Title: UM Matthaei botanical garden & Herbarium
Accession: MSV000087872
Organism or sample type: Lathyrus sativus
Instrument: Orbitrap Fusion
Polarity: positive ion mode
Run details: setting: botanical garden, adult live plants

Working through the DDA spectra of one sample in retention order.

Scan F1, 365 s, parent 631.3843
main peaks, over 25% at m/z 141.018 [C6H5O4+],161.133 [C12H17+],175.148 [C13H19+],187.149 [C14H19+],245.190 [C17H25O+],419.330 [C30H43O+],437.340 [C30H45O2+],455.352 [C30H47O3+].
other peaks, up to 25% at m/z 95.086 [C7H11+],173.132 [C13H17+],201.164 [C15H21+],205.159 [C14H21O+],215.179 [C16H23+],219.174 [C15H23O+].
Result: Ion formula C36H55O9+; adduct and structure open.

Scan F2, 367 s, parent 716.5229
main peaks, over 25% at m/z 575.504 [C37H67O4+].
other peaks, up to 25% at m/z 57.071 [C4H9+],67.055 [C5H7+],71.086 [C5H11+],81.070 [C6H9+],83.086 [C6H11+],95.086 [C7H11+],109.102 [C8H13+],123.117 [C9H15+],239.237 [C16H31O+],306.279 [C20H36NO+].
Result: Lipid: PE 34:2 (C39H74NO8P, [M+H]+).

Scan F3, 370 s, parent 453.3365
main peaks, over 25% at m/z 435.326 [C30H43O2+],453.336 [precursor].
other peaks, up to 25% at m/z 109.102 [C8H13+],135.116 [C10H15+],147.117 [C11H15+],175.148 [C13H19+],187.148 [C14H19+],189.164 [C14H21+],205.159 [C14H21O+],233.153,247.169 [C16H23O2+],283.205,417.315 [C30H41O+],423.325 [C29H43O2+].
Result: Ion formula C30H45O3+; adduct and structure open.

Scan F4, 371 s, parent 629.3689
main peaks, over 25% at m/z 435.326 [C30H43O2+],453.336 [C30H45O3+].
other peaks, up to 25% at m/z 159.029 [C6H7O5+],173.133 [C13H17+],175.149 [C13H19+],187.149 [C14H19+],247.168,341.248 [C23H33O2+],417.316 [C30H41O+],423.327 [C29H43O2+],435.385,611.361 [C36H51O8+],629.374 [precursor].
Result: Ion formula C36H53O9+; adduct and structure open.

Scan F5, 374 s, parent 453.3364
main peaks, over 25% at m/z 435.326 [C30H43O2+],453.337 [precursor].
other peaks, up to 25% at m/z 95.086 [C7H11+],147.117 [C11H15+],161.133 [C12H17+],187.149 [C14H19+],189.164 [C14H21+],201.164 [C15H21+],203.179 [C15H23+],205.159 [C14H21O+],229.159 [C16H21O+],233.154 [C15H21O2+],247.170 [C16H23O2+],299.201 [C20H27O2+].
Result: Ion formula C30H45O3+; adduct and structure open. Class: Prenol lipids.

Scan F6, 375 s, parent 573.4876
main peaks, over 25% at m/z 57.071 [C4H9+],71.086 [C5H11+],81.071 [C6H9+],95.086 [C7H11+],109.101 [C8H13+],313.273 [C19H37O3+],573.487 [precursor].
other peaks, up to 25% at m/z 83.086 [C6H11+],85.102 [C6H13+],93.070 [C7H9+],121.102 [C9H13+],135.117 [C10H15+],155.010,239.237 [C16H31O+].
Result: Tentative composition C37H65O4+.

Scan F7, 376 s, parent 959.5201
main peaks, over 25% at m/z 421.347 [C30H45O+],439.356 [C30H47O2+].
other peaks, up to 25% at m/z 82.912,85.029 [C4H5O2+],129.055 [C6H9O3+],141.018 [C6H5O4+],201.163 [C15H21+],203.179 [C15H23+],219.174 [C15H23O+],233.190 [C16H25O+],336.861,336.896,457.365,746.240.
Result: Ion C48H79O19+, likely [M+H]+ of C48H78O19; structure open. Class: Prenol lipids.
Possible structures for C48H78O19 [M+H]+ (probability): 38% CC1OC(OC2C(OC3C(OC4CCC5(C)C(CCC6(C)C5CC=C5C7CC(C)(CO)CC(O)C7(C)CCC56C)C4(C)CO)OC(C(=O)O)C(O)C3O)OC(CO)C(O)C2O)C(O)C(O)C1O | 10% soyasaponin A3, CC1OC(OC2C(OC3C(OC4CCC5(C)C(CCC6(C)C5CC=C5C7CC(C)(C)C(O)C(O)C7(C)CCC56C)C4(C)CO)OC(C(=O)O)C(O)C3O)OC(CO)C(O)C2O)C(O)C(O)C1O | 52% something else

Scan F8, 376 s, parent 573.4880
main peaks, over 25% at m/z 57.071 [C4H9+],71.086 [C5H11+],81.070 [C6H9+],95.086 [C7H11+],109.101 [C8H13+],313.273,573.488 [precursor].
other peaks, up to 25% at m/z 67.055 [C5H7+],83.086 [C6H11+],85.102 [C6H13+],93.070 [C7H9+],107.086 [C8H11+],121.101 [C9H13+],155.010.
Result: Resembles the [M+H-H2O]+ spectrum of DG 34:1 (m/z 577.5190); the precursor differs by -H4. That gives C37H65O4+. The scaffold is a hypothesis.

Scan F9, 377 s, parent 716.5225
main peaks, over 25% at m/z 575.503 [C37H67O4+].
other peaks, up to 25% at m/z 57.071 [C4H9+],67.055 [C5H7+],71.086 [C5H11+],81.070 [C6H9+],83.086 [C6H11+],95.086 [C7H11+],109.102 [C8H13+],123.117 [C9H15+],239.236,306.279 [C20H36NO+].
Result: Level 3: PE 34:2 | C39H74NO8P | [M+H]+.

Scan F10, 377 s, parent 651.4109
main peaks, over 25% at m/z 421.346 [C30H45O+],439.357 [C30H47O2+].
other peaks, up to 25% at m/z 83.050 [C5H7O+],109.101 [C8H13+],125.096 [C8H13O+],147.117 [C11H15+],161.133 [C12H17+],163.148 [C12H19+],177.164 [C13H21+],201.163,203.179 [C15H23+],207.172,361.289,381.315 [C27H41O+].
Result: Ion formula C36H59O10+; adduct and structure open.

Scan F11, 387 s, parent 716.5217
main peaks, over 25% at m/z 575.504 [C37H67O4+].
other peaks, up to 25% at m/z 57.071 [C4H9+],71.086 [C5H11+],81.070 [C6H9+],83.086 [C6H11+],85.102 [C6H13+],95.086 [C7H11+],109.102 [C8H13+].
Result: [M+H]+ of PE 34:2, C39H74NO8P (rule-based lipid annotation).

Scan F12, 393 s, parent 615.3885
main peaks, over 25% at m/z 109.102 [C8H13+],177.164 [C13H21+],245.189 [C17H25O+],273.220,403.336 [C30H43+],421.346 [C30H45O+],439.356 [C30H47O2+],597.379 [C36H53O7+].
other peaks, up to 25% at m/z 95.086 [C7H11+],149.133 [C11H17+],159.029 [C6H7O5+],161.133 [C12H17+],189.164 [C14H21+],271.205 [C19H27O+].
Result: Ion formula C36H55O8+; adduct and structure open.

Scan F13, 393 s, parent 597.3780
main peaks, over 25% at m/z 95.086 [C7H11+],109.101 [C8H13+],149.132 [C11H17+],177.164 [C13H21+],189.164 [C14H21+],227.179 [C17H23+],245.190 [C17H25O+],255.210 [C19H27+],267.210,273.221,403.335 [C30H43+],421.346 [C30H45O+],579.368 [C36H51O6+],597.379 [precursor].
Result: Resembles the [M+H]+ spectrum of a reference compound (CC(=O)OCC1(C)C(OC(C)=O)CCC2(C)CC3CCC4C(=CC(=O)C5C(C)(C)C(OC(C)=O)CCC45C)CC3(C)CC21, m/z 599.3942); the precursor differs by -H2. That gives C36H52O7 ([M+H]+). The formula is firmer than the structure. May be an in-source fragment of F12.

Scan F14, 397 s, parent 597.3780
main peaks, over 25% at m/z 95.086 [C7H11+],109.102 [C8H13+],177.164 [C13H21+],189.164 [C14H21+],215.179 [C16H23+],271.206 [C19H27O+],403.336 [C30H43+],421.346 [C30H45O+],579.369 [C36H51O6+],597.379 [precursor].
other peaks, up to 25% at m/z 163.148 [C12H19+],175.148 [C13H19+],227.180 [C17H23+],245.190 [C17H25O+].
Result: Ion formula C36H53O7+; adduct and structure open.

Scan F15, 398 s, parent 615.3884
main peaks, over 25% at m/z 141.018 [C6H5O4+],177.164 [C13H21+],189.164 [C14H21+],403.336 [C30H43+],421.347 [C30H45O+],439.358 [C30H47O2+],597.379 [C36H53O7+].
other peaks, up to 25% at m/z 95.086 [C7H11+],109.101 [C8H13+],159.029 [C6H7O5+],215.180 [C16H23+],245.190 [C17H25O+],271.205 [C19H27O+],615.391 [precursor].
Result: Ion formula C36H55O8+; adduct and structure open.

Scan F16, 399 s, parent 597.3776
main peaks, over 25% at m/z 95.086 [C7H11+],109.102 [C8H13+],163.148,177.164 [C13H21+],187.147,189.164 [C14H21+],215.179 [C16H23+],227.179,245.191 [C17H25O+],271.204,403.335 [C30H43+],421.346 [C30H45O+],579.368 [C36H51O6+],597.380 [precursor].
Result: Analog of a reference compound (CC(=O)OCC1(C)C(OC(C)=O)CCC2(C)CC3CCC4C(=CC(=O)C5C(C)(C)C(OC(C)=O)CCC45C)CC3(C)CC21); mass difference -2.0157, -H2. Formula C36H52O7, [M+H]+. The link is tentative. Co-elutes with F15, which gives this ion as a fragment: possibly formed in the source.

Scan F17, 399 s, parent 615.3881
main peaks, over 25% at m/z 141.018 [C6H5O4+],177.164 [C13H21+],189.164 [C14H21+],403.334,421.346 [C30H45O+],439.355,597.378 [C36H53O7+].
other peaks, up to 25% at m/z 95.086 [C7H11+],109.101 [C8H13+],215.179 [C16H23+],227.179 [C17H23+],245.190 [C17H25O+],271.205 [C19H27O+],615.387 [precursor].
Result: Ion formula C36H55O8+; adduct and structure open.

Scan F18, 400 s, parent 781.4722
main peaks, over 25% at m/z 305.086 [C12H17O9+],423.362 [C30H47O+],441.372 [C30H49O2+].
other peaks, up to 25% at m/z 111.044 [C6H7O2+],129.055 [C6H9O3+],141.018 [C6H5O4+],159.029 [C6H7O5+],203.179 [C15H23+],217.195 [C16H25+],219.174 [C15H23O+],221.190 [C15H25O+],247.205 [C17H27O+],405.351 [C30H45+],599.392 [C36H55O7+].
Result: Ion C42H69O13+, likely [M+H]+ of C42H68O13; structure open. Class: Prenol lipids.

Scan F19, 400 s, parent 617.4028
main peaks, over 25% at m/z 95.086 [C7H11+],109.101 [C8H13+],149.133 [C11H17+],159.029 [C6H7O5+],161.132 [C12H17+],175.148 [C13H19+],177.164 [C13H21+],189.164 [C14H21+],201.164 [C15H21+],203.180 [C15H23+],215.179 [C16H23+],217.195 [C16H25+],229.195 [C17H25+],423.362 [C30H47O+].
Result: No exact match. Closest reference: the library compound, CC(=O)OCC1(C)C(OC(C)=O)CCC2(C)CC3CCC4C(=CC(=O)C5C(C)(C)C(OC(C)=O)CCC45C)CC3(C)CC21 ([M+H]+ 599.3942), shifted by +18.0106 (+H2O). That gives C36H57O8+. Probably water added: a hydrated form, or a less dehydrated ion of the same compound; the site is not known. The formula is firmer than the structure.

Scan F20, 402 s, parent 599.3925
main peaks, over 25% at m/z 95.086 [C7H11+],109.101 [C8H13+],135.117 [C10H15+],175.148 [C13H19+],177.164 [C13H21+],189.164 [C14H21+],203.179 [C15H23+],215.179 [C16H23+],217.195 [C16H25+],229.195 [C17H25+],247.205 [C17H27O+],405.351 [C30H45+],423.362 [C30H47O+],599.394 [precursor].
Result: Ion formula C36H55O7+; adduct and structure open.

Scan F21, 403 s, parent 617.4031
main peaks, over 25% at m/z 95.086 [C7H11+],109.101 [C8H13+],135.117 [C10H15+],149.133 [C11H17+],159.029 [C6H7O5+],161.133 [C12H17+],175.148 [C13H19+],177.164 [C13H21+],189.164 [C14H21+],201.164 [C15H21+],203.180 [C15H23+],217.195 [C16H25+],229.195 [C17H25+],423.362 [C30H47O+].
Result: Level 3: related to the [M+H]+ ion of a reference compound, CC(=O)OCC1(C)C(OC(C)=O)CCC2(C)CC3CCC4C(=CC(=O)C5C(C)(C)C(OC(C)=O)CCC45C)CC3(C)CC21, with +H2O (+18.0106 Da). That gives C36H57O8+. Suggests water added: a hydrated form, or a less dehydrated ion of the same compound. The formula is firmer than the structure.

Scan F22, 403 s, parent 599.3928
main peaks, over 25% at m/z 95.086 [C7H11+],109.101 [C8H13+],135.117 [C10H15+],175.148 [C13H19+],177.163 [C13H21+],189.163 [C14H21+],201.163 [C15H21+],203.179 [C15H23+],215.179 [C16H23+],217.195 [C16H25+],229.195 [C17H25+],405.351 [C30H45+],423.362 [C30H47O+],599.394 [precursor].
Result: Ion formula C36H55O7+; adduct and structure open.

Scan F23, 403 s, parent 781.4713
main peaks, over 25% at m/z 85.029 [C4H5O2+],111.044 [C6H7O2+],129.055 [C6H9O3+],141.018 [C6H5O4+],203.180 [C15H23+],423.362 [C30H47O+],441.372 [C30H49O2+].
other peaks, up to 25% at m/z 83.050 [C5H7O+],159.029 [C6H7O5+],177.164 [C13H21+],217.195 [C16H25+],221.190 [C15H25O+],247.206 [C17H27O+],305.086 [C12H17O9+].
Result: Ion C42H69O13+, likely [M+H]+ of C42H68O13; structure open. Class: Prenol lipids.

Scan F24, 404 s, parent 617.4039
main peaks, over 25% at m/z 95.086 [C7H11+],109.101 [C8H13+],123.117 [C9H15+],149.133 [C11H17+],161.132 [C12H17+],163.148 [C12H19+],175.148 [C13H19+],177.164 [C13H21+],189.164 [C14H21+],203.180 [C15H23+],215.179,217.195 [C16H25+],405.351 [C30H45+],423.362 [C30H47O+].
Result: Level 3: related to the [M+H]+ ion of a known compound, CC(=O)OCC1(C)C(OC(C)=O)CCC2(C)CC3CCC4C(=CC(=O)C5C(C)(C)C(OC(C)=O)CCC45C)CC3(C)CC21, with +H2O (+18.0106 Da). That gives C36H57O8+. The formula is firmer than the structure.

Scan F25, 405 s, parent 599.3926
main peaks, over 25% at m/z 95.086 [C7H11+],109.101 [C8H13+],135.117 [C10H15+],161.132 [C12H17+],175.148 [C13H19+],177.164 [C13H21+],189.164 [C14H21+],203.179 [C15H23+],215.180 [C16H23+],217.195 [C16H25+],229.195 [C17H25+],405.352 [C30H45+],423.362 [C30H47O+],599.394 [precursor].
Result: Ion formula C36H55O7+; adduct and structure open.

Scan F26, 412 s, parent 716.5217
main peaks, over 25% at m/z 575.503 [C37H67O4+].
other peaks, up to 25% at m/z 57.071 [C4H9+],67.055 [C5H7+],71.086 [C5H11+],81.070 [C6H9+],83.086 [C6H11+],95.086 [C7H11+],109.101 [C8H13+],123.117 [C9H15+],239.237 [C16H31O+],263.237 [C18H31O+].
Result: phosphatidylethanolamine; PE 34:2; C39H74NO8P; [M+H]+. Only the total of carbons and double bonds is known.

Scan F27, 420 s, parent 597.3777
main peaks, over 25% at m/z 95.086 [C7H11+],109.101 [C8H13+],121.101 [C9H13+],135.117 [C10H15+],149.132 [C11H17+],161.132 [C12H17+],175.148 [C13H19+],189.163 [C14H21+],201.163 [C15H21+],219.174 [C15H23O+],227.180 [C17H23+],245.190 [C17H25O+],421.347 [C30H45O+],597.382 [precursor].
Result: Level 3: related to the [M+H]+ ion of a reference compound, CC(=O)OCC1(C)C(OC(C)=O)CCC2(C)CC3CCC4C(=CC(=O)C5C(C)(C)C(OC(C)=O)CCC45C)CC3(C)CC21, with -H2 (-2.0157 Da). Likely C36H52O7, observed as [M+H]+. Treat the relationship as a lead only.

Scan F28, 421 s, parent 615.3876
main peaks, over 25% at m/z 95.086 [C7H11+],109.102 [C8H13+],135.117 [C10H15+],149.132 [C11H17+],159.029,175.148 [C13H19+],177.164 [C13H21+],189.164 [C14H21+],201.164 [C15H21+],203.180 [C15H23+],219.175 [C15H23O+],245.190 [C17H25O+],421.346 [C30H45O+],439.357 [C30H47O2+].
Result: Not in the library, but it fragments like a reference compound (CC(=O)OCC1(C)C(OC(C)=O)CCC2(C)CC3CCC4C(=CC(=O)C5C(C)(C)C(OC(C)=O)CCC45C)CC3(C)CC21) offset by +15.9949 = +O. That gives C36H54O8 ([M+H]+). The formula is firmer than the structure.

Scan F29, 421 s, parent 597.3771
main peaks, over 25% at m/z 95.086 [C7H11+],109.102 [C8H13+],121.101 [C9H13+],135.117 [C10H15+],149.133 [C11H17+],161.132 [C12H17+],175.148 [C13H19+],189.164 [C14H21+],201.164 [C15H21+],219.174 [C15H23O+],245.190 [C17H25O+],285.221,421.346 [C30H45O+],597.379 [precursor].
Result: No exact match. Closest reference: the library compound, CC(=O)OCC1(C)C(OC(C)=O)CCC2(C)CC3CCC4C(=CC(=O)C5C(C)(C)C(OC(C)=O)CCC45C)CC3(C)CC21 ([M+H]+ 599.3942), shifted by -2.0157 (-H2). So [M+H]+ of C36H52O7. The formula is firmer than the structure.

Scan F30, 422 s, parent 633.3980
main peaks, over 25% at m/z 141.018 [C6H5O4+],219.174 [C15H23O+],245.190 [C17H25O+],421.346 [C30H45O+],439.357 [C30H47O2+].
other peaks, up to 25% at m/z 95.086 [C7H11+],109.101 [C8H13+],135.117 [C10H15+],149.132 [C11H17+],201.164 [C15H21+],203.179 [C15H23+],215.179 [C16H23+],273.222 [C19H29O+],381.315 [C27H41O+].
Result: Ion formula C36H57O9+; adduct and structure open.

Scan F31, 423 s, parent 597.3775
main peaks, over 25% at m/z 95.086 [C7H11+],109.102 [C8H13+],135.117 [C10H15+],149.132 [C11H17+],161.132 [C12H17+],175.148 [C13H19+],189.164 [C14H21+],201.164 [C15H21+],203.179,215.180 [C16H23+],219.174 [C15H23O+],245.190 [C17H25O+],421.347 [C30H45O+],597.381 [precursor].
Result: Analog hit: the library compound | CC(=O)OCC1(C)C(OC(C)=O)CCC2(C)CC3CCC4C(=CC(=O)C5C(C)(C)C(OC(C)=O)CCC45C)CC3(C)CC21 | [M+H]+ | delta -2.0157 | -H2. Ion C36H53O7+, neutral C36H52O7. The scaffold is a hypothesis.

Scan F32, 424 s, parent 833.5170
main peaks, over 25% at m/z 573.488 [C37H65O4+].
other peaks, up to 25% at m/z 71.086 [C5H11+],79.055 [C6H7+],81.070 [C6H9+],83.086 [C6H11+],93.070 [C7H9+],95.086 [C7H11+],109.102 [C8H13+],121.101 [C9H13+],313.273 [C19H37O3+],317.247 [C21H33O2+].
Result: Ion C43H78O13P+, likely [M+H]+ of C43H77O13P; structure open. Class: Glycerophospholipids.

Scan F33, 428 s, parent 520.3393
main peaks, over 25% at m/z 104.107 [C5H14NO+],184.073 [C5H15NO4P+],520.340 [precursor].
other peaks, up to 25% at m/z 86.097 [C5H12N+],502.329 [C26H49NO6P+].
Result: [M+H]+ of LPC 18:2, C26H50NO7P (rule-based lipid annotation).
